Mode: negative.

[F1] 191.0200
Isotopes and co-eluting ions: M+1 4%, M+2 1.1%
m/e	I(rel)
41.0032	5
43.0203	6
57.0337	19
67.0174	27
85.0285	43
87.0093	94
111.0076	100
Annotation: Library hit: Citric acid; C6H8O7; [M-H]-; O=C(O)CC(O)(CC(=O)O)C(=O)O. Class: Organic acids and derivatives > Carboxylic acids and derivatives. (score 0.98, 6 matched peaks). It comes off at 493 s.
Assigned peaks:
  111.0076 C5H3O3- loss of CH4O4
  87.0093 C3H3O3- loss of C3H4O4
  85.0285 C4H5O2- loss of C2H2O5
  57.0337 C3H5O- loss of C3H2O6
  41.0032 C2HO- loss of C4H6O6

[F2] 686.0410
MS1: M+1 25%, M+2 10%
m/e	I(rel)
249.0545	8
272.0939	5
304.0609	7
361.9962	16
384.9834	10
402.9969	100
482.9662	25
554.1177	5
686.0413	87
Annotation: C17H27N3O20P3-; most likely C17H28N3O20P3 as [M-H]-. No structure assigned. Likely class: Pyrimidine nucleotides. (p = 0.92). It comes off at 489 s.
Candidates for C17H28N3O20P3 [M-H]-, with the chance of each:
  CC(=O)NC1C(OP(=O)(O)OP(=O)(O)OCC2OC(n3ccc(=O)[nH]c3=O)C(O)C2O)OC(CO)C(O)C1OP(=O)(O)O 16%
  CC(=O)NC1C(OP(=O)(O)OP(=O)(O)OP(=O)(O)OCC2OC(n3ccc(=O)[nH]c3=O)C(O)C2O)OC(CO)C(O)C1O (in silico) 15%
  CC(=O)NC1C(OP(=O)(O)OP(=O)(O)OCC2OC(n3ccc(=O)[nH]c3=O)C(O)C2O)OC(COP(=O)(O)O)C(O)C1O 6%
  other 63%

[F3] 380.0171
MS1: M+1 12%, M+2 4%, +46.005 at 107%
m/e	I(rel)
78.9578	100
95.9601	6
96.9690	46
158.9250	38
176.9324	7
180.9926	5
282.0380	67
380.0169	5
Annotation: Composition C8H16NO12P2-; not identified further. Likely class: Organooxygen compounds. (p = 0.98). It comes off at 497 s.
Assigned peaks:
  380.0169 C8H16NO12P2- (precursor)
  282.0380 C8H13NO8P- loss of H3PO4
  96.9690 H2O4P-
  78.9578 O3P-

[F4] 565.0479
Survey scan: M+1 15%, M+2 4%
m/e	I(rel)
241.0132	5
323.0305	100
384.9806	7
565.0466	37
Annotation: Putatively Uridine diphosphate glucose (C15H24N2O17P2, [M-H]-): O=c1ccn(C2OC(COP(=O)(O)OP(=O)(O)OC3OC(CO)C(O)C(O)C3O)C(O)C2O)c(=O)[nH]1 Stereochemistry is not determined. Class: Pyrimidine nucleotides. It comes off at 489 s.

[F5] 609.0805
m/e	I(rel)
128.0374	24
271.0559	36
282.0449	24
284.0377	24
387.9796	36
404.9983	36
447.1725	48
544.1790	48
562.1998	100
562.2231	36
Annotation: Not annotated. It comes off at 485 s.

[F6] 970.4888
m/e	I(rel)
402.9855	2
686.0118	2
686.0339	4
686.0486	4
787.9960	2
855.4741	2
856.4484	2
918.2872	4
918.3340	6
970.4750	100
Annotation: Not annotated. It comes off at 489 s.

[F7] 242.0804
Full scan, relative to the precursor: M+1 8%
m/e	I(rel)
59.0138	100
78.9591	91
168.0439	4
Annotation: Composition C7H17NO6P-; not identified further. (p = 0.95). It comes off at 494 s.
Candidates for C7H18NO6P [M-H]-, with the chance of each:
  CN(C)CCOP(=O)(O)OCC(O)CO 10%
  other 90%
Assigned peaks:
  168.0439 C4H11NO4P- loss of C3H6O2
  78.9591 O3P- loss of C7H17NO3
  59.0138 C2H3O2- loss of C5H14NO4P

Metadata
Organism or sample type: Homo sapiens
MS platform: ABI Sciex 6600 TripleTOF
Preparation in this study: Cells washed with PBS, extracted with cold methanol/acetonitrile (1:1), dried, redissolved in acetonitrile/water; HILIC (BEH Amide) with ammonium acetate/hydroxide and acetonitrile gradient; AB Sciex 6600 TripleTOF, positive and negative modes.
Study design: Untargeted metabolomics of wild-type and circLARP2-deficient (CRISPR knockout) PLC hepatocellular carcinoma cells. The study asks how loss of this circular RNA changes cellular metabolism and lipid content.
Material: Cultured cells
Genotype: wild type
Strain: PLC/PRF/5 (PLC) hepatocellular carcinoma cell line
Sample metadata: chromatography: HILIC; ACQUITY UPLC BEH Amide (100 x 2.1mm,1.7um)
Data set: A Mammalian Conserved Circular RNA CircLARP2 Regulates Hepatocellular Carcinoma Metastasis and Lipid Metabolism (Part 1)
